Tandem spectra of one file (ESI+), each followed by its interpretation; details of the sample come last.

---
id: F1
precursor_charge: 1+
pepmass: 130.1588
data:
  51.9668: 195
  57.0686: 203
  57.0700: 1311  # C4H9+ (C4H11N lost)
  73.0007: 222
  74.0964: 1564  # C4H12N+ (C4H8 lost)
  114.9565: 323
  116.9719: 672
  117.9797: 606
  130.1590: 10000  # C8H20N+ precursor
Call: The ion is C8H20N+. Class: Organonitrogen compounds. (p = 1.00). Eluted at 21.5 min.

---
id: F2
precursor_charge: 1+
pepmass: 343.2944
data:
  105.0335: 1633  # C7H5O+
  163.0753: 3049  # C10H11O2+
  240.2319: 10000  # C15H30NO+
Call: The ion is C19H39N2O3+. Class: Carboxylic acids and derivatives. (p = 1.00). Eluted at 19.0 min.

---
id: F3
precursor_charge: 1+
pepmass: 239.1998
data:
  57.0700: 472  # C4H9+
  69.0335: 1080  # C4H5O+
  69.0699: 917  # C5H9+
  83.0855: 1037  # C6H11+
  95.0856: 496  # C7H11+
  107.0855: 699  # C8H11+
  109.1012: 387
  123.1169: 309
  125.0961: 10000  # C8H13O+
  135.1167: 494  # C10H15+
  153.1273: 2615  # C10H17O+ (C5H10O lost)
  165.1273: 506  # C11H17O+ (C4H10O lost)
  179.1434: 318
  193.1227: 345
  209.1899: 3472  # C14H25O+ (CH2O lost)
  221.1171: 398
  239.1995: 368  # C15H27O2+ precursor
Call: Ion formula probably C15H27O2+. (p = 0.83). Eluted at 18.5 min.

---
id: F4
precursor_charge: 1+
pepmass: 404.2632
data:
  57.0700: 605  # C4H9+
  59.0493: 517  # C3H7O+
  69.0699: 605  # C5H9+
  83.0855: 2012  # C6H11+
  93.0699: 726  # C7H9+
  95.0855: 1310  # C7H11+
  103.0389: 670  # C4H7O3+
  107.0855: 2133  # C8H11+
  109.1012: 945  # C8H13+
  117.0546: 544  # C5H9O3+
  121.0495: 901  # C4H9O4+
  121.1011: 2571  # C9H13+
  125.0960: 448  # C8H13O+
  135.1167: 10000  # C10H15+
  149.1324: 1326  # C11H17+
  153.1273: 647  # C10H17O+
  191.1793: 2295  # C14H23+
  209.1898: 1666  # C14H25O+
Call: Ion C20H38NO7+, likely [M+NH4]+ of C20H34O7; structure open. (p = 0.96). Eluted at 18.7 min.

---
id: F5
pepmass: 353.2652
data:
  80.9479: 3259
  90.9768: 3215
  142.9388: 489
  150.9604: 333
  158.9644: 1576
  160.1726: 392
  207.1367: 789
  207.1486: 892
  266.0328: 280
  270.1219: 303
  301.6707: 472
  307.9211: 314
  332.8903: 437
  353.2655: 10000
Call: Unassigned. Eluted at 21.6 min.

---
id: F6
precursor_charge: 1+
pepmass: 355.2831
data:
  57.0700: 10000  # C4H9+
  67.0543: 1163  # C5H7+
  69.0700: 318
  71.0855: 3809  # C5H11+
  81.0699: 2157  # C6H9+
  85.1012: 2156  # C6H13+
  95.0855: 2534  # C7H11+
  109.1012: 1493  # C8H13+
  127.1117: 5176  # C8H15O+
  137.1324: 790  # C10H17+
  155.1429: 2969  # C10H19O+
  355.2824: 2140  # C21H39O4+ precursor
Call: The ion is C21H39O4+. May be an in-source fragment. (p = 0.98). Eluted at 24.6 min.

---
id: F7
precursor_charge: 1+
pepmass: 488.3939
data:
  57.0700: 5132  # C4H9+
  67.0542: 349
  80.9478: 312
  90.9766: 412
  109.1011: 1300  # C8H13+
  127.1117: 10000  # C8H15O+
  158.9641: 476
  216.9221: 370
  327.2523: 9902  # C19H35O4+
Call: The ion is C27H54NO6+. Class: Glycerolipids. (p = 1.00). Eluted at 23.3 min.

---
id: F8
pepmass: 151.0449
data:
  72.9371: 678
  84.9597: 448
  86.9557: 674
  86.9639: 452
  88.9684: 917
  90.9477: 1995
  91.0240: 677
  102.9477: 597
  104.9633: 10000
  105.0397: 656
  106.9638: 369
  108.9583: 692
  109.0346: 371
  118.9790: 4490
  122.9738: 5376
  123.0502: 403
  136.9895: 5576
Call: No confident match or formula. Eluted at 24.6 min.

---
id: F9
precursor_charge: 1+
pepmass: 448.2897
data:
  57.0700: 490  # C4H9+
  69.0699: 532  # C5H9+
  83.0855: 1866  # C6H11+
  93.0699: 691  # C7H9+
  95.0854: 1127  # C7H11+
  103.0389: 991  # C4H7O3+
  107.0854: 1901  # C8H11+
  109.1013: 712  # C8H13+
  121.0495: 498  # C4H9O4+
  121.1012: 2094  # C9H13+
  123.1166: 362
  125.0960: 464  # C8H13O+
  135.1167: 10000  # C10H15+
  149.1325: 1268  # C11H17+
  153.1275: 773  # C10H17O+
  191.1794: 2554  # C14H23+
  209.1899: 1006  # C14H25O+
  312.1289: 1144
Call: Ion C22H42NO8+, likely [M+NH4]+ of C22H38O8; structure open. (p = 0.93). Eluted at 18.9 min.

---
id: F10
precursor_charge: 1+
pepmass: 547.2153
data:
  116.0233: 1379  # C6H5NaO+•
  117.0310: 10000  # C6H6NaO+
  180.9928: 1311  # C6H6NaO3S+
  325.2498: 551  # C21H34NaO+
  389.2114: 3196
  547.2161: 498  # C27H40NaO6S2+ precursor
Call: Ion C27H40NaO6S2+, likely [M+Na]+ of C27H40O6S2; structure open. (p = 0.98). Eluted at 20.5 min.
Chance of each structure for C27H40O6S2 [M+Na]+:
diphenyl pentadecane-1,1-disulfonate, CCCCCCCCCCCCCCC(S(=O)(=O)Oc1ccccc1)S(=O)(=O)Oc1ccccc1: 0.49
none of these: 0.51

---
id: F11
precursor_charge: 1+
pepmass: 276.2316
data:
  83.0855: 486  # C6H11+
  86.0601: 1030  # C4H8NO+
  93.0698: 334
  107.0855: 743  # C8H11+
  121.1012: 959  # C9H13+
  135.1168: 4604  # C10H15+
  149.1326: 1345  # C11H17+
  191.1795: 10000  # C14H23+ (C4H7NO lost)
  220.1692: 425  # C14H22NO+ (C4H8 lost)
  276.2317: 2297  # C18H30NO+ precursor
Call: The ion is C18H30NO+. (p = 0.96). Eluted at 19.5 min.

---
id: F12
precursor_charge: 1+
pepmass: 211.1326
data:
  57.0700: 501  # C4H9+
  59.0492: 493  # C3H7O+
  69.0700: 680  # C5H9+
  91.0543: 1224  # C7H7+
  93.0699: 2529  # C7H9+
  95.0855: 1960  # C7H11+
  107.0855: 3027  # C8H11+
  109.1012: 1300  # C8H13+
  119.0855: 575  # C9H11+ (C3H8O3 lost)
  135.1167: 8530  # C10H15+ (C2H4O3 lost)
  137.1324: 682  # C10H17+ (C2H2O3 lost)
  151.1481: 685
  153.1272: 1997  # C10H17O+ (C2H2O2 lost)
  155.0700: 1007  # C8H11O3+ (C4H8 lost)
  165.1638: 572
  169.1014: 612
  193.1223: 530  # C12H17O2+ (H2O lost)
  211.1327: 10000  # C12H19O3+ precursor
Call: Ion C12H19O3+, likely [M+H]+ of C12H18O3; structure open. (p = 0.85). Eluted at 18.5 min.

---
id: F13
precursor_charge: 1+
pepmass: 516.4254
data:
  57.0700: 6089  # C4H9+
  67.0543: 614  # C5H7+
  71.0855: 1202  # C5H11+
  81.0699: 1037  # C6H9+
  85.1012: 714  # C6H13+
  95.0855: 1056  # C7H11+
  109.1012: 1271  # C8H13+
  127.1117: 10000  # C8H15O+
  137.1325: 514  # C10H17+
  155.1430: 3425  # C10H19O+
  327.2524: 5317  # C19H35O4+
  355.2836: 8936  # C21H39O4+
Call: Ion C29H58NO6+, likely [M+NH4]+ of C29H54O6; structure open. Class: Glycerolipids. (p = 0.99). Eluted at 24.5 min.

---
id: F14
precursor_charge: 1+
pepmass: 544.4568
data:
  57.0700: 4001  # C4H9+
  67.0543: 623  # C5H7+
  71.0855: 2534  # C5H11+
  81.0699: 1970  # C6H9+
  85.1012: 1508  # C6H13+
  95.0855: 2159  # C7H11+
  109.1012: 614  # C8H13+
  127.1117: 5068  # C8H15O+
  137.1325: 941  # C10H17+
  155.1430: 7148  # C10H19O+
  355.2836: 10000  # C21H39O4+
  383.3149: 4189  # C23H43O4+
Call: Ion C31H62NO6+, likely [M+NH4]+ of C31H58O6; structure open. Class: Glycerolipids. (p = 0.99). Eluted at 22.1 min.

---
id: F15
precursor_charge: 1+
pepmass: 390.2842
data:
  57.0700: 694  # C4H9+
  69.0699: 723  # C5H9+
  83.0855: 1752  # C6H11+
  87.0440: 535  # C4H7O2+
  93.0699: 795  # C7H9+
  95.0855: 2957  # C7H11+
  97.0648: 656  # C6H9O+
  103.0389: 2494  # C4H7O3+
  107.0855: 2061  # C8H11+
  109.1012: 1946  # C8H13+
  119.0702: 1571  # C5H11O3+
  121.1011: 2174  # C9H13+
  135.1167: 10000  # C10H15+
  147.0651: 1376  # C6H11O4+
  149.1324: 1283  # C11H17+
  153.1273: 1974  # C10H17O+
  165.0757: 1742  # C6H13O5+
  191.1793: 2177  # C14H23+
Call: Ion C20H40NO6+, likely [M+NH4]+ of C20H36O6; structure open. (p = 0.98). Eluted at 18.7 min.

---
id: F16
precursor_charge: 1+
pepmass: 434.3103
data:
  57.0700: 748  # C4H9+
  59.0493: 842  # C3H7O+
  69.0699: 683  # C5H9+
  83.0855: 1577  # C6H11+
  87.0441: 1102  # C4H7O2+
  93.0699: 779  # C7H9+
  95.0855: 3191  # C7H11+
  103.0389: 2197  # C4H7O3+
  107.0855: 1786  # C8H11+
  109.1012: 2112  # C8H13+
  121.1011: 2163  # C9H13+
  135.1167: 10000  # C10H15+
  149.1324: 1135  # C11H17+
  153.1273: 2161  # C10H17O+
  163.0964: 5923  # C7H15O4+
  191.0912: 1659  # C8H15O5+
  191.1793: 1931  # C14H23+
  209.1018: 3179  # C8H17O6+
Call: Ion C22H44NO7+, likely [M+NH4]+ of C22H40O7; structure open. (p = 0.95). Eluted at 18.7 min.

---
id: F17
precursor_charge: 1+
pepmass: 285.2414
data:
  69.0700: 6970  # C5H9+
  71.0491: 3869  # C4H7O+
  81.0699: 7223  # C6H9+
  83.0855: 8568  # C6H11+
  85.0649: 3386  # C5H9O+
  95.0855: 10000  # C7H11+
  97.1012: 7239  # C7H13+
  109.1012: 7404  # C8H13+
  111.1169: 4849  # C8H15+
  121.1012: 3224  # C9H13+
  123.1169: 6120  # C9H15+
  133.1010: 2887  # C10H13+
  135.1169: 7223  # C10H15+
  137.1324: 3104  # C10H17+
  147.1168: 4234  # C11H15+
  207.2103: 3886
  217.1950: 4476  # C16H25+ (CH8O3 lost)
  271.2262: 4591
Call: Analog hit: Methyl 12-hydroxyoctadecanoate | CCCCCCC(O)CCCCCCCCCCC(=O)OC | [M+H]+ | delta -30.0470 | -C2H6. (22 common, 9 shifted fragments) Ion C17H33O3+, neutral C17H32O3. The link is tentative. Eluted at 19.4 min.

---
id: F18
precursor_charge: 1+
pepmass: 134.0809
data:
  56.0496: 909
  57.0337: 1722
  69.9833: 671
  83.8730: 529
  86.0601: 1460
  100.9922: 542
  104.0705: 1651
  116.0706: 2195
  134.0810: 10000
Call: Not annotated. Eluted at 22.1 min.

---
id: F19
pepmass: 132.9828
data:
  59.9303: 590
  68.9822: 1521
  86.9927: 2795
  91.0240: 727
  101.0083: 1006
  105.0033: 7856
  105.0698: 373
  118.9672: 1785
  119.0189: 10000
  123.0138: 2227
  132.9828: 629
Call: Unassigned. Eluted at 24.3 min.

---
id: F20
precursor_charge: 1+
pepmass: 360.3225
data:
  80.0577: 622
  84.0361: 695
  94.0652: 2296  # C6H8N+
  226.8967: 556
  360.3242: 10000  # C22H43NNaO+ precursor
Call: The ion is C22H43NNaO+. This ion alone may not settle the call. (p = 0.92). Eluted at 23.7 min.

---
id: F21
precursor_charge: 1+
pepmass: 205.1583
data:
  81.0698: 312  # C6H9+
  95.0854: 345  # C7H11+
  105.0697: 482  # C8H9+
  107.0854: 527  # C8H11+ (C6H10O lost)
  121.1011: 608  # C9H13+ (C5H8O lost)
  131.0854: 394  # C10H11+ (C4H10O lost)
  135.1166: 439  # C10H15+ (C4H6O lost)
  145.1010: 828  # C11H13+ (C3H8O lost)
  147.1166: 699  # C11H15+ (C3H6O lost)
  149.0960: 668  # C10H13O+ (C4H8 lost)
  149.1321: 458  # C11H17+ (C3H4O lost)
  159.1167: 641  # C12H15+ (C2H6O lost)
  161.1324: 722  # C12H17+ (C2H4O lost)
  163.1116: 476  # C11H15O+ (C3H6 lost)
  163.1477: 452  # C12H19+ (C2H2O lost)
  187.1116: 412
  187.1480: 1643  # C14H19+ (H2O lost)
  205.1585: 10000  # C14H21O+ precursor
Call: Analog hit: 5-hydroxyculmorin | CC1(C)C(O)CCC2(C)C3C(O)CC2(C)C(O)C31 | [M+H-2H2O]+ | delta -14.0157 | -CH2. 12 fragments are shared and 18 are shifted. Ion formula C14H21O+. Treat the relationship as a lead only. Eluted at 18.6 min.

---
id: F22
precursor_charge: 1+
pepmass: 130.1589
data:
  57.0686: 210
  57.0700: 1049  # C4H9+ (C4H11N lost)
  61.9280: 210
  74.0964: 1888  # C4H12N+ (C4H8 lost)
  111.8912: 234
  112.0822: 219
  116.9719: 423
  117.9798: 408
  130.1590: 10000  # C8H20N+ precursor
Call: The ion is C8H20N+. Class: Organonitrogen compounds. (p = 1.00). Eluted at 23.6 min.

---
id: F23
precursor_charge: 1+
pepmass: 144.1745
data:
  54.8941: 213
  57.0728: 188
  60.0809: 263  # C3H10N+ (C6H12 lost)
  73.9170: 224
  87.9045: 183
  87.9375: 204
  102.1277: 1478  # C6H16N+ (C3H6 lost)
  127.8562: 184
  138.9320: 189
  144.1747: 10000  # C9H22N+ precursor
Call: Ion C9H22N+, likely [M+H]+ of C9H21N; structure open. Class: Organonitrogen compounds. (p = 0.99). Eluted at 21.0 min.
Chance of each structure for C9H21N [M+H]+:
Tripropylamine, CCCN(CCC)CCC: 0.49
2-methyl-N-propan-2-ylpentan-1-amine, CCCC(C)CNC(C)C: 0.08
ethyl-methanidyl-di(propan-2-yl)azanium, [CH2-][N+](CC)(C(C)C)C(C)C: 0.03
none of these: 0.40

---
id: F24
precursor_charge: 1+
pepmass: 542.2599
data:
  55.0544: 1464  # C4H7+
  57.0700: 4587  # C4H9+
  69.0699: 7661  # C5H9+
  71.0855: 2998  # C5H11+
  81.0699: 683  # C6H9+
  83.0855: 9956  # C6H11+
  85.1011: 1538  # C6H13+
  95.0491: 1440  # C6H7O+
  95.0856: 389
  97.1012: 10000  # C7H13+
  111.1168: 7065  # C8H15+
  123.1165: 445  # C9H15+
  125.1324: 2974  # C9H17+
  139.1481: 1024  # C10H19+
  153.1638: 554  # C11H21+
  209.2261: 804  # C15H29+
Call: Ion C27H44NO6S2+, likely [M+NH4]+ of C27H40O6S2; structure open. This ion alone may not settle the call. (p = 0.91). Eluted at 20.4 min.

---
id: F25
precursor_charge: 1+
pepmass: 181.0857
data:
  84.9597: 585
  107.0491: 10000  # C7H7O+ (C3H6O2 lost)
  121.0647: 461  # C8H9O+ (C2H4O2 lost)
  149.0233: 2915
  149.0596: 338
  163.0389: 1741
Call: Ion C10H13O3+, likely [M+H]+ of C10H12O3; structure open. (p = 0.99). Eluted at 19.5 min.
Chance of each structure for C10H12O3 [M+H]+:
Methyl 3-(4-hydroxyphenyl)propionate, COC(=O)CCc1ccc(O)cc1: 0.19
none of these: 0.81

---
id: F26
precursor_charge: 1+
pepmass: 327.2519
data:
  57.0700: 10000  # C4H9+
  67.0543: 735  # C5H7+
  109.1012: 1805  # C8H13+
  127.1117: 6797  # C8H15O+
  327.2517: 1053  # C19H35O4+ precursor
Call: The ion is C19H35O4+. May be an in-source fragment. (p = 0.99). Eluted at 23.3 min.

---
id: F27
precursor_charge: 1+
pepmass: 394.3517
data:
  56.0236: 573
  56.0801: 539
  64.0914: 481
  71.0854: 851  # C5H11+
  73.9667: 557
  89.0596: 10000
  107.0703: 658  # C4H11O3+
  133.0859: 5640
  151.0963: 1071  # C6H15O4+
  177.1123: 1065
  195.1226: 5859  # C8H19O5+
  207.8957: 1299
  207.9077: 1456
  233.8302: 505
  240.0276: 1443
  346.0434: 608
Call: Ion C21H48NO5+, likely [M+NH4]+ of C21H44O5; structure open. Class: Organooxygen compounds. (p = 0.95). Eluted at 20.9 min.
Chance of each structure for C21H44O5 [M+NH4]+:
2-[2-[2-(2-tridecoxyethoxy)ethoxy]ethoxy]ethanol, CCCCCCCCCCCCCOCCOCCOCCOCCO: 0.13
2-[2-[2-(2-tridecan-7-yloxyethoxy)ethoxy]ethoxy]ethanol, CCCCCCC(CCCCCC)OCCOCCOCCOCCO: 0.06
CCCCCCCCCCCC(C)OCCOCCOCCOCCO (in silico): 0.04
none of these: 0.77

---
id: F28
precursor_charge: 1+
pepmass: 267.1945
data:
  57.0700: 1182  # C4H9+
  59.0493: 583  # C3H7O+
  69.0699: 1519  # C5H9+
  83.0855: 2478  # C6H11+
  93.0699: 1147  # C7H9+
  95.0855: 2057  # C7H11+
  107.0855: 3267  # C8H11+
  109.1012: 1453  # C8H13+
  121.1011: 2954  # C9H13+
  125.0961: 1442  # C8H13O+
  135.1167: 10000  # C10H15+
  149.1325: 1556  # C11H17+
  153.1273: 1527  # C10H17O+
  191.1793: 1708  # C14H23+ (C2H4O3 lost)
  209.1899: 2847  # C14H25O+ (C2H2O2 lost)
  211.1328: 1071  # C12H19O3+ (C4H8 lost)
  235.1690: 678  # C15H23O2+ (CH4O lost)
  267.1948: 4656  # C16H27O3+ precursor
Call: The ion is C16H27O3+. (p = 0.99). Eluted at 18.7 min.

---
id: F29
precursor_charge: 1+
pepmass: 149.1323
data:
  57.0700: 239  # C4H9+ (C7H8 lost)
  67.0544: 136  # C5H7+ (C6H10 lost)
  69.0699: 196  # C5H9+ (C6H8 lost)
  79.0543: 229  # C6H7+ (C5H10 lost)
  81.0697: 234  # C6H9+ (C5H8 lost)
  84.9597: 561
  91.0540: 224  # C7H7+ (C4H10 lost)
  93.0699: 1162  # C7H9+ (C4H8 lost)
  105.0699: 399  # C8H9+ (C3H8 lost)
  107.0855: 3259  # C8H11+ (C3H6 lost)
  109.0648: 186
  121.0285: 145
  121.0647: 1094
  121.1011: 3330  # C9H13+ (C2H4 lost)
  131.0852: 219
  133.1010: 1107  # C10H13+ (CH4 lost)
  134.1089: 634  # C10H14+•
  149.1324: 10000  # C11H17+ precursor
Call: The ion is C11H17+. (p = 1.00). Eluted at 18.6 min.

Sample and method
MS platform: Q Exactive HF
Sample: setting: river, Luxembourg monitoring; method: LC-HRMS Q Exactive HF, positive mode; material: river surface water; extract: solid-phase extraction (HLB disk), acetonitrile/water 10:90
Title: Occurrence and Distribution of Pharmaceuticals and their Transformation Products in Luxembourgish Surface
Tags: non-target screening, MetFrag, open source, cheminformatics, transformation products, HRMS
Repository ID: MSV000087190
